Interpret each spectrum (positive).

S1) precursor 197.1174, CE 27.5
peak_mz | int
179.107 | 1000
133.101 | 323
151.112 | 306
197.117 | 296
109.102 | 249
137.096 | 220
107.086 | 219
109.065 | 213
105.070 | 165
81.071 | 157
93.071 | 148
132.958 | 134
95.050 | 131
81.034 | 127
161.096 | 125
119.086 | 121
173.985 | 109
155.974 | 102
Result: C11H17O3+; most likely C11H16O3 as [M+H]+. No structure assigned. Estimated probability 0.73.
Assigned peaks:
197.117 = C11H17O3+ (precursor)
179.107 = C11H15O2+ loss of H2O
161.096 = C11H13O+ loss of 2 H2O
151.112 = C10H15O+ loss of CH2O2
137.096 = C9H13O+ loss of C2H4O2
133.101 = C10H13+ loss of CH2O2 + H2O
119.086 = C9H11+ loss of C2H6O3
109.102 = C8H13+ loss of C3H4O3
109.065 = C7H9O+ loss of C4H8O2
107.086 = C8H11+ loss of C3H6O3
105.070 = C8H9+ loss of C3H8O3
95.050 = C6H7O+
93.071 = C7H9+
81.071 = C6H9+
81.034 = C5H5O+

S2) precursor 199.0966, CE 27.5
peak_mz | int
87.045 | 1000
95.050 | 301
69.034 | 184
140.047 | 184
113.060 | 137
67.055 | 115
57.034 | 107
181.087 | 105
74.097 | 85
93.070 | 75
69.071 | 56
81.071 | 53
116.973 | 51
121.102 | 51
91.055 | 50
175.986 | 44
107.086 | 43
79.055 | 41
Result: C10H15O4+; most likely C10H14O4 as [M+H]+. No structure assigned. Estimated probability 0.84.
Assigned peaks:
181.087 = C10H13O3+ loss of H2O
140.047 = C7H8O3+•
121.102 = C9H13+ loss of CH2O4
113.060 = C6H9O2+ loss of C4H6O2
107.086 = C8H11+ loss of C2H4O4
95.050 = C6H7O+
93.070 = C7H9+
91.055 = C7H7+
87.045 = C4H7O2+
81.071 = C6H9+
79.055 = C6H7+
69.071 = C5H9+
69.034 = C4H5O+
67.055 = C5H7+
57.034 = C3H5O+

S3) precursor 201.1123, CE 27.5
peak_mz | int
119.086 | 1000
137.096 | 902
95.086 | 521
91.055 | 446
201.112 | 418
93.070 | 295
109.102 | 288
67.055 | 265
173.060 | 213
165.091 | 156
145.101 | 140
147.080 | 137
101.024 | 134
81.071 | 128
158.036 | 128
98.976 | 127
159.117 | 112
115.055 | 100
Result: C10H17O4+; most likely C10H16O4 as [M+H]+. No structure assigned. Estimated probability 0.94.
Assigned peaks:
201.112 = C10H17O4+ (precursor)
165.091 = C10H13O2+ loss of 2 H2O
147.080 = C10H11O+ loss of 3 H2O
137.096 = C9H13O+ loss of CH2O2 + H2O
119.086 = C9H11+ loss of CH6O4
115.055 = C9H7+ loss of CH10O4
109.102 = C8H13+ loss of C2H4O4
101.024 = C4H5O3+
95.086 = C7H11+
93.070 = C7H9+
91.055 = C7H7+
81.071 = C6H9+
67.055 = C5H7+

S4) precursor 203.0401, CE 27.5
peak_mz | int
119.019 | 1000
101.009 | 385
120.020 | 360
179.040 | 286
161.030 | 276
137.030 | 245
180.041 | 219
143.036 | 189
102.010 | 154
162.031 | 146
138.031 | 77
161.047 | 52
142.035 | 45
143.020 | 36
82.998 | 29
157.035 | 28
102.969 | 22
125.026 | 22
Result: Unassigned.

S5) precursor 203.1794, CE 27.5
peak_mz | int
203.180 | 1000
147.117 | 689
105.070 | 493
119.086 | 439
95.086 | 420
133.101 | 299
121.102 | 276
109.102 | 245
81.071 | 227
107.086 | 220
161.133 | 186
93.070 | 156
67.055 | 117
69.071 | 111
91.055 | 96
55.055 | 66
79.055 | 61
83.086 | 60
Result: Ion formula C15H23+; adduct and structure open. Estimated probability 1.00.
Assigned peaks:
203.180 = C15H23+ (precursor)
161.133 = C12H17+ loss of C3H6
147.117 = C11H15+ loss of C4H8
133.101 = C10H13+ loss of C5H10
121.102 = C9H13+ loss of C6H10
119.086 = C9H11+ loss of C6H12
109.102 = C8H13+ loss of C7H10
107.086 = C8H11+ loss of C7H12
105.070 = C8H9+ loss of C7H14
95.086 = C7H11+
93.070 = C7H9+
91.055 = C7H7+
83.086 = C6H11+
81.071 = C6H9+
79.055 = C6H7+
69.071 = C5H9+
67.055 = C5H7+
55.055 = C4H7+

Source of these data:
Study organism: Melia azedarach
Acquired on: Q Exactive
Title: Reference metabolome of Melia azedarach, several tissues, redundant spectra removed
